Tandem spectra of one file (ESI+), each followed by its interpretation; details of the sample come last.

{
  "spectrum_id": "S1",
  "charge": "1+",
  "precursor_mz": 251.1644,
  "peakList": [[85.0650, 0.28, "C5H9O+"], [93.0700, 0.47, "C7H9+"], [99.0442, 0.26, "C5H7O2+"], [101.0599, 1.00, "C5H9O2+"], [106.0654, 0.41], [107.0857, 0.20, "C8H11+"], [109.0650, 0.36, "C7H9O+"], [111.0806, 0.25, "C7H11O+"], [123.0807, 0.46, "C8H11O+"], [125.0965, 0.33, "C8H13O+"], [133.1016, 0.45, "C10H13+"], [151.1120, 0.29, "C10H15O+"], [169.1226, 0.50, "C10H17O2+ (C5H6O lost)"], [175.1122, 0.25, "C12H15O+ (C3H8O2 lost)"], [205.0714, 0.33], [222.0739, 0.56], [233.1539, 0.29, "C15H21O2+ (H2O lost)"], [251.1644, 0.58, "C15H23O3+ precursor"]]
}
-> Ion formula C15H23O3+; adduct and structure open. (p = 1.00). RT = 178 s

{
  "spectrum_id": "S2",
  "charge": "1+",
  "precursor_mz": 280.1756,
  "peakList": [[55.0547, 0.05, "C4H7+"], [69.0702, 0.06, "C5H9+"], [83.0857, 0.05, "C6H11+"], [86.0966, 1.00], [87.0999, 0.09], [97.1013, 0.21, "C7H13+"], [107.0857, 0.05, "C8H11+"], [120.0811, 0.04], [125.0964, 0.31, "C8H13O+"], [135.0807, 0.04], [166.0865, 0.06, "C9H12NO2+"], [171.1018, 0.17, "C9H15O3+"], [189.1126, 0.32, "C9H17O4+ (C3H9NO2 lost)"], [190.1160, 0.04], [227.1281, 0.60, "C12H19O4+ (2 H2O + NH3 lost)"], [228.1315, 0.07], [245.1386, 0.54, "C12H21O5+ (H2O + NH3 lost)"], [246.1420, 0.08]]
}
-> Ion formula C12H26NO6+; adduct and structure open. (p = 1.00). RT = 177 s

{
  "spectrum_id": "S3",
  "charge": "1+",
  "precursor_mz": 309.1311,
  "peakList": [[84.0810, 0.02, "C5H10N+"], [86.0966, 0.04, "C5H12N+"], [93.0701, 0.03, "C7H9+"], [96.0445, 0.05, "C5H6NO+"], [99.0441, 0.04, "C5H7O2+"], [107.0857, 0.03, "C8H11+"], [109.0650, 0.02, "C7H9O+"], [119.0858, 0.03], [123.0443, 0.03, "C7H7O2+"], [123.0806, 0.03, "C8H11O+"], [125.0965, 0.03, "C8H13O+"], [127.0758, 0.02, "C7H11O2+"], [153.0912, 0.03], [234.0865, 0.28, "C9H10N6O2+•"], [235.0901, 0.03], [274.1805, 0.03], [293.1363, 0.02], [309.1312, 1.00, "C12H17N6O4+ precursor"]]
}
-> C12H17N6O4+ fits the precursor and fragments; [M+H]+ of C12H16N6O4. Structure not assigned. RT = 157 s

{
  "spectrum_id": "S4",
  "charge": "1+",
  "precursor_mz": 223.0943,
  "peakList": [[58.0656, 0.41], [60.0813, 0.14], [79.0545, 0.17, "C6H7+"], [91.0543, 0.13, "C7H7+"], [93.0700, 0.53, "C7H9+"], [99.0442, 0.24, "C5H7O2+"], [119.0494, 0.37, "C8H7O+"], [119.0858, 0.12, "C9H11+"], [121.0650, 0.36, "C8H9O+"], [123.0807, 0.16, "C8H11O+"], [141.9590, 0.14], [149.0967, 0.13, "C10H13O+ (H3NaO3 lost)"], [165.0549, 0.48], [178.1232, 0.28], [205.1228, 0.15], [205.1339, 0.26], [207.1384, 0.19], [223.0943, 1.00, "C10H16NaO4+ precursor"]]
}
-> Likely formula C10H16O4 ([M+Na]+, ion C10H16NaO4+). (p = 0.94). RT = 176 s

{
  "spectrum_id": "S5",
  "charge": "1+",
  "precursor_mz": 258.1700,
  "peakList": [[70.0655, 0.35, "C4H8N+"], [95.0493, 0.09], [97.1013, 0.17, "C7H13+"], [99.0441, 0.11], [101.0599, 0.08], [107.0857, 0.07, "C8H11+"], [116.0709, 1.00, "C5H10NO2+"], [125.0964, 0.18, "C8H13O+"], [126.0917, 0.09], [142.0866, 0.06], [149.0965, 0.06], [167.1069, 0.17], [179.1071, 0.06], [194.1544, 0.09, "C12H20NO+ (CH2O2 + H2O lost)"], [225.1120, 0.06], [240.1597, 0.90, "C13H22NO3+ (H2O lost)"], [241.1631, 0.11], [258.1705, 0.09, "C13H24NO4+ precursor"]]
}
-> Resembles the [M+H]+ spectrum of 3-hydroxylauroyl proline (CCCCCCCCCC(O)CC(=O)N1CCCC1C(=O)O, m/z 314.2326); the precursor differs by -C4H8. So [M+H]+ of C13H23NO4. The link is tentative. RT = 166 s

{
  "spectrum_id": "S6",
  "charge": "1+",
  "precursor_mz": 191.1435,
  "peakList": [[69.0703, 0.15, "C5H9+"], [93.0701, 0.12, "C7H9+ (C6H10O lost)"], [105.0701, 0.34, "C8H9+ (C5H10O lost)"], [107.0857, 0.20, "C8H11+ (C5H8O lost)"], [109.1014, 0.30, "C8H13+ (C5H6O lost)"], [119.0858, 0.28, "C9H11+ (C4H8O lost)"], [121.1016, 0.16, "C9H13+ (C4H6O lost)"], [128.0195, 0.22], [131.0859, 0.36, "C10H11+ (C3H8O lost)"], [133.0649, 0.15, "C9H9O+ (C4H10 lost)"], [133.1015, 0.88, "C10H13+ (C3H6O lost)"], [135.0808, 0.54, "C9H11O+ (C4H8 lost)"], [145.1016, 0.19, "C11H13+ (C2H6O lost)"], [147.1174, 0.12, "C11H15+ (C2H4O lost)"], [149.0965, 0.20, "C10H13O+ (C3H6 lost)"], [149.1327, 0.22, "C11H17+ (C2H2O lost)"], [173.1328, 0.60, "C13H17+ (H2O lost)"], [191.1435, 1.00, "C13H19O+ precursor"]]
}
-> Ion formula C13H19O+; adduct and structure open. (p = 1.00). RT = 172 s

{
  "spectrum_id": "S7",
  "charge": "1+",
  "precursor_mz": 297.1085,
  "peakList": [[71.0495, 0.07, "C4H7O+"], [81.0701, 0.07, "C6H9+"], [99.0442, 0.12, "C5H7O2+"], [99.0805, 0.07, "C6H11O+"], [111.0806, 0.07, "C7H11O+"], [123.0445, 0.17, "C7H7O2+"], [123.0807, 0.08, "C8H11O+"], [125.0965, 0.11, "C8H13O+"], [146.0603, 0.32, "C9H8NO+"], [164.0707, 0.24, "C9H10NO2+"], [191.0708, 0.09, "C11H11O3+"], [205.0976, 1.00, "C11H13N2O2+ (C2H4O4 lost)"], [206.1012, 0.10], [223.1078, 0.07, "C11H15N2O3+ (C2H2O3 lost)"], [251.1029, 0.95, "C12H15N2O4+ (CH2O2 lost)"], [252.1066, 0.13], [279.1214, 0.08], [297.1086, 0.13, "C13H17N2O6+ precursor"]]
}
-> Likely formula C13H16N2O6 ([M+H]+, ion C13H17N2O6+). Likely class: Carboxylic acids and derivatives. (p = 0.97). RT = 159 s

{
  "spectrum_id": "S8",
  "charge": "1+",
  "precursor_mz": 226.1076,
  "peakList": [[71.0495, 0.09, "C4H7O+"], [99.0442, 0.14, "C5H7O2+"], [99.0806, 0.15, "C6H11O+"], [107.0857, 0.09, "C8H11+"], [109.1014, 0.09, "C8H13+"], [116.0709, 0.09, "C5H10NO2+"], [121.1014, 0.15, "C9H13+"], [123.0807, 0.23, "C8H11O+"], [125.0964, 0.09, "C8H13O+"], [127.0757, 0.12, "C7H11O2+ (C4H5NO2 lost)"], [149.0963, 0.15, "C10H13O+ (CH3NO3 lost)"], [151.1120, 0.25, "C10H15O+ (CHNO3 lost)"], [166.0865, 1.00, "C9H12NO2+ (C2H4O2 lost)"], [167.0899, 0.11], [167.1068, 0.09, "C10H15O2+ (CHNO2 lost)"], [184.0973, 0.10, "C9H14NO3+ (C2H2O lost)"], [191.1434, 0.09], [209.1540, 0.18]]
}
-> Likely formula C11H15NO4 ([M+H]+, ion C11H16NO4+). (p = 0.87). RT = 166 s

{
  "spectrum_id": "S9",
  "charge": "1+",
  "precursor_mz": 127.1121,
  "peakList": [[55.0548, 0.05, "C4H7+ (C4H8O lost)"], [67.0546, 0.29, "C5H7+ (C3H8O lost)"], [69.0703, 0.42, "C5H9+ (C3H6O lost)"], [71.0495, 0.11, "C4H7O+ (C4H8 lost)"], [81.0701, 0.12, "C6H9+ (C2H6O lost)"], [82.0654, 0.23], [83.0493, 0.17, "C5H7O+ (C3H8 lost)"], [84.9599, 0.21], [85.9634, 0.04], [86.9929, 0.04], [100.0245, 0.11], [100.0759, 0.08], [105.0035, 0.09], [108.0446, 0.11], [109.0287, 0.04], [109.1014, 1.00, "C8H13+ (H2O lost)"], [110.0602, 0.04], [110.1047, 0.10]]
}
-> Ion formula C8H15O+; adduct and structure open. (p = 1.00). RT = 170 s.
Chance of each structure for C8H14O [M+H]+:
sulcatone, CC(=O)CCC=C(C)C, p=0.17
5-Octen-2-one, CCC=CCCC(C)=O, p=0.05
5-Methyl-5-hepten-2-one, CC=C(C)CCC(C)=O, p=0.05
other, p=0.73

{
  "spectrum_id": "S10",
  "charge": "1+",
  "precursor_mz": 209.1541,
  "peakList": [[69.0339, 0.14, "C4H5O+"], [71.0495, 0.32, "C4H7O+"], [85.0649, 0.12, "C5H9O+"], [93.0700, 0.17, "C7H9+"], [95.0856, 0.14, "C7H11+"], [99.0442, 0.28, "C5H7O2+"], [99.0806, 0.22, "C6H11O+"], [105.0701, 0.12, "C8H9+"], [107.0857, 0.18, "C8H11+"], [109.1014, 0.39, "C8H13+"], [121.1014, 0.17, "C9H13+ (C4H8O2 lost)"], [123.0807, 0.84, "C8H11O+ (C5H10O lost)"], [133.1015, 0.28, "C10H13+ (C3H8O2 lost)"], [149.1328, 0.21, "C11H17+ (C2H4O2 lost)"], [151.1120, 1.00, "C10H15O+ (C3H6O lost)"], [173.1328, 0.17, "C13H17+ (2 H2O lost)"], [191.1434, 0.22, "C13H19O+ (H2O lost)"], [209.1540, 0.43, "C13H21O2+ precursor"]]
}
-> Ion formula C13H21O2+; adduct and structure open. (p = 1.00). RT = 169 s

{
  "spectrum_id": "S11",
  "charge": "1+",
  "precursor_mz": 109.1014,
  "peakList": [[55.0548, 0.08, "C4H7+ (C4H6 lost)"], [65.0390, 0.02], [67.0546, 1.00, "C5H7+ (C3H6 lost)"], [68.0579, 0.06], [69.0703, 0.03], [79.0545, 0.04, "C6H7+ (C2H6 lost)"], [81.0701, 0.29, "C6H9+ (C2H4 lost)"], [82.0653, 0.04], [82.0735, 0.03], [86.9929, 0.06], [87.0042, 0.09], [100.0245, 0.05], [105.0035, 0.07], [107.0857, 0.05], [109.1014, 0.98, "C8H13+ precursor"]]
}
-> Ion formula C8H13+; adduct and structure open. (p = 1.00). RT = 172 s

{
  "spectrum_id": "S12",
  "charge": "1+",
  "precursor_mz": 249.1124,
  "peakList": [[128.0622, 0.03, "C10H8+•"], [129.0701, 0.07, "C10H9+"], [131.0859, 0.11, "C10H11+"], [143.0858, 0.03, "C11H11+"], [157.0651, 0.04, "C11H9O+ (C3H8O3 lost)"], [159.0806, 0.22, "C11H11O+ (C3H6O3 lost)"], [160.0838, 0.02], [161.0962, 0.06, "C11H13O+ (C3H4O3 lost)"], [170.0729, 0.02, "C12H10O+•"], [171.0808, 0.05, "C12H11O+ (C2H6O3 lost)"], [187.0758, 0.18, "C12H11O2+ (C2H6O2 lost)"], [189.0914, 0.09, "C12H13O2+ (C2H4O2 lost)"], [199.0759, 0.02, "C13H11O2+ (CH6O2 lost)"], [204.0785, 0.09, "C12H12O3+•"], [216.0785, 0.02, "C13H12O3+•"], [221.1174, 0.03, "C13H17O3+ (CO lost)"], [231.1018, 0.07, "C14H15O3+ (H2O lost)"], [249.1124, 1.00, "C14H17O4+ precursor"]]
}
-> Ion formula C14H17O4+; adduct and structure open. (p = 1.00). RT = 170 s

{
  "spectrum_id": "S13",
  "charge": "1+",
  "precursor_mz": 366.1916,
  "peakList": [[70.0654, 0.08, "C4H8N+"], [72.0811, 0.13, "C4H10N+"], [84.0810, 0.19, "C5H10N+"], [86.0965, 0.10, "C5H12N+"], [88.0395, 0.14, "C3H6NO2+"], [99.0441, 0.09, "C5H7O2+"], [123.0806, 0.07, "C8H11O+"], [129.1024, 0.10], [130.0865, 0.08, "C6H12NO2+"], [137.0600, 0.15, "C8H9O2+"], [163.0752, 0.07, "C10H11O2+"], [171.1493, 0.06], [187.0757, 0.15, "C12H11O2+"], [253.1525, 0.08], [303.1587, 0.06, "C18H23O4+ (CH5NO2 lost)"], [320.1859, 0.65, "C18H26NO4+ (CH2O2 lost)"], [321.1888, 0.16], [366.1911, 1.00, "C19H28NO6+ precursor"]]
}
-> Likely formula C19H27NO6 ([M+H]+, ion C19H28NO6+). (p = 0.90). RT = 159 s

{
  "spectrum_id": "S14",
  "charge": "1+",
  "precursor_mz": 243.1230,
  "peakList": [[59.0497, 0.55, "C3H7O+"], [95.0492, 0.19, "C6H7O+"], [95.0856, 0.16, "C7H11+"], [99.0442, 0.31, "C5H7O2+"], [101.0599, 0.34, "C5H9O2+"], [119.0858, 0.18, "C9H11+"], [123.0807, 0.35, "C8H11O+"], [129.0549, 0.18, "C6H9O3+"], [147.0808, 0.21, "C10H11O+ (C2H8O4 lost)"], [151.1120, 0.16, "C10H15O+ (C2H4O4 lost)"], [161.0963, 0.32, "C11H13O+ (CH6O4 lost)"], [165.0912, 0.25, "C10H13O2+ (C2H6O3 lost)"], [179.1070, 0.56, "C11H15O2+ (CH2O2 + H2O lost)"], [183.1020, 0.77, "C10H15O3+ (C2H4O2 lost)"], [189.0914, 0.23, "C12H13O2+ (3 H2O lost)"], [207.1020, 1.00, "C12H15O3+ (2 H2O lost)"], [225.1124, 0.18, "C12H17O4+ (H2O lost)"], [243.1230, 0.16, "C12H19O5+ precursor"]]
}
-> Likely formula C12H18O5 ([M+H]+, ion C12H19O5+). (p = 0.84). RT = 169 s

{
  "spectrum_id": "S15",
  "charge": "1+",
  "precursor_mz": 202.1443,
  "peakList": [[71.0859, 0.10], [81.0701, 0.02], [86.0602, 1.00, "C4H8NO+"], [87.0442, 0.07, "C4H7O2+"], [87.0636, 0.04], [95.0857, 0.02], [99.0806, 0.07, "C6H11O+"], [104.0708, 0.20, "C4H10NO2+ (C6H10O lost)"], [119.0859, 0.04], [120.0892, 0.02], [123.0808, 0.03], [137.0966, 0.04], [167.1068, 0.03], [184.1336, 0.03]]
}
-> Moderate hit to GABA-C6:0, CCCCCC(=O)NCCCC(=O)O; C10H19NO3 as [M+H]+. The formula is firmer than the structure. RT = 177 s

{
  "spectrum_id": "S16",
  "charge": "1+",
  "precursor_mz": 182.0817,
  "peakList": [[72.9374, 0.03], [91.0543, 0.05, "C7H7+ (C2H5NO3 lost)"], [93.0700, 0.05, "C7H9+ (C2H3NO3 lost)"], [95.0856, 0.08, "C7H11+ (C2HNO3 lost)"], [109.1014, 0.04], [113.9639, 0.32], [119.0858, 0.10], [121.1014, 0.03], [123.0807, 0.05, "C8H11O+ (CHNO2 lost)"], [123.1171, 0.03], [131.9746, 0.07], [136.0761, 0.79, "C8H10NO+ (CH2O2 lost)"], [137.0794, 0.06], [137.0965, 0.06], [141.9589, 0.08], [159.9694, 0.05], [164.0708, 1.00, "C9H10NO2+ (H2O lost)"], [165.0742, 0.11]]
}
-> Likely formula C9H11NO3 ([M+H]+, ion C9H12NO3+). (p = 0.90). RT = 175 s

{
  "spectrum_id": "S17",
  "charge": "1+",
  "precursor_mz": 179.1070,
  "peakList": [[73.0287, 0.04], [80.0497, 0.03], [91.0543, 0.17, "C7H7+ (C4H8O2 lost)"], [105.0701, 0.05, "C8H9+ (C3H6O2 lost)"], [111.9686, 0.03], [117.0701, 0.07, "C9H9+ (C2H6O2 lost)"], [119.0495, 0.03], [119.0858, 1.00, "C9H11+ (C2H4O2 lost)"], [120.0891, 0.11], [121.0651, 0.03], [121.1014, 0.03], [133.1015, 0.36, "C10H13+ (CH2O2 lost)"], [134.1050, 0.04], [135.0809, 0.02], [137.0966, 0.14, "C9H13O+ (C2H2O lost)"], [143.0857, 0.02], [161.0963, 0.19, "C11H13O+ (H2O lost)"], [179.1070, 0.25, "C11H15O2+ precursor"]]
}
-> Ion formula C11H15O2+; adduct and structure open. (p = 1.00). RT = 161 s

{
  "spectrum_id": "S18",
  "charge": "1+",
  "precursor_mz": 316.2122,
  "peakList": [[95.0492, 0.36, "C6H7O+"], [99.0442, 0.68, "C5H7O2+"], [101.0599, 0.67, "C5H9O2+"], [107.0856, 0.27, "C8H11+"], [137.0966, 0.30, "C9H13O+"], [149.0964, 0.28, "C10H13O+"], [165.0911, 0.30, "C10H13O2+"], [183.1021, 0.57, "C10H15O3+"], [221.1176, 0.35, "C13H17O3+ (C3H13NO2 lost)"], [245.1537, 0.31, "C16H21O2+ (H9NO3 lost)"], [252.1958, 0.42, "C15H26NO2+ (CH2O2 + H2O lost)"], [263.1277, 0.40], [263.1646, 0.47, "C16H23O3+ (2 H2O + NH3 lost)"], [265.1434, 0.36], [270.2065, 1.00, "C15H28NO3+ (CH2O2 lost)"], [281.1386, 0.73], [281.1752, 0.53, "C16H25O4+ (H2O + NH3 lost)"], [316.2124, 0.42, "C16H30NO5+ precursor"]]
}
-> Ion formula C16H30NO5+; adduct and structure open. (p = 0.99). RT = 174 s

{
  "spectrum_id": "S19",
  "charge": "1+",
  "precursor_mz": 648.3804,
  "peakList": [[69.0339, 0.17, "C4H5O+"], [70.0655, 0.05], [73.0288, 0.07, "C3H5O2+"], [83.0494, 0.11, "C5H7O+"], [87.0442, 0.39, "C4H7O2+"], [89.0598, 1.00, "C4H9O2+"], [90.0631, 0.04], [95.0492, 0.04], [99.0442, 0.29, "C5H7O2+"], [111.0442, 0.17, "C6H7O2+"], [125.0601, 0.07, "C7H9O2+"], [131.0707, 0.05, "C6H11O3+"], [133.0863, 0.49, "C6H13O3+"], [137.0599, 0.06, "C8H9O2+"], [155.0705, 0.24, "C8H11O3+"], [173.0813, 0.09, "C8H13O4+"], [177.1128, 0.08, "C8H17O4+"], [239.1488, 0.04]]
}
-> Likely formula C28H54O15 ([M+NH4]+, ion C28H58NO15+). (p = 0.94). RT = 167 s.
Chance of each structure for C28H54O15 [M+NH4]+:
OCCOCCOCCOCCOCCOCCOC1COC2C(OCCOCCOCCOCCOCCO)COC12 (in silico), p=0.14
other, p=0.86

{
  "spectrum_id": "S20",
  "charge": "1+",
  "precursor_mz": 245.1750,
  "peakList": [[71.0495, 0.33, "C4H7O+"], [99.0441, 0.34, "C5H7O2+"], [99.0806, 0.31, "C6H11O+"], [109.1014, 0.56, "C8H13+"], [119.0857, 0.24, "C9H11+"], [121.1014, 0.51, "C9H13+"], [123.0807, 0.94, "C8H11O+"], [125.0965, 0.27, "C8H13O+"], [127.0757, 0.29, "C7H11O2+"], [127.1120, 0.49, "C8H15O+"], [133.1015, 0.47, "C10H13+"], [151.1120, 0.79, "C10H15O+ (C3H10O3 lost)"], [153.0912, 0.23], [169.0862, 0.48], [173.1326, 0.24, "C13H17+ (H8O4 lost)"], [191.1435, 0.41, "C13H19O+ (3 H2O lost)"], [209.1540, 1.00, "C13H21O2+ (2 H2O lost)"], [211.1333, 0.28, "C12H19O3+ (CH6O lost)"]]
}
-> Likely formula C13H24O4 ([M+H]+, ion C13H25O4+). (p = 0.93). RT = 163 s

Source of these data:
Species: Homo sapiens
Acquired on: Q Exactive
Study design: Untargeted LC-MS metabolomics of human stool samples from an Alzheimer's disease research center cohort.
Material: stool
Project: U19 Stanford ADRC Samples
